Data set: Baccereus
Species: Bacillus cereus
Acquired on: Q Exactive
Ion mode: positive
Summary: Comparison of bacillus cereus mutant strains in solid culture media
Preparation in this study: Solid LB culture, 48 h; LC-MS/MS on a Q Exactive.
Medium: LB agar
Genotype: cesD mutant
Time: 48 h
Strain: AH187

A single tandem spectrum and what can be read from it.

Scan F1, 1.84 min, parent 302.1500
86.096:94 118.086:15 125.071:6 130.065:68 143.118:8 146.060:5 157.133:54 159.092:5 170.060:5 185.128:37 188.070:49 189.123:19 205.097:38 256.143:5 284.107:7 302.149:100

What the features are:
F1 (302.1500): Ion formula C16H20N3O3+; adduct and structure open. Likely class: Carboxylic acids and derivatives. Estimated probability 0.92.
Assigned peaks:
302.149: precursor
256.143: C15H18N3O+
205.097: C11H13N2O2+
188.070: C11H10NO2+
170.060: C11H8NO+
159.092: C10H11N2+
146.060: C9H8NO+
143.118: C7H15N2O+
130.065: C9H8N+
125.071: C6H9N2O+
118.086: C5H12NO2+
86.096: C5H12N+
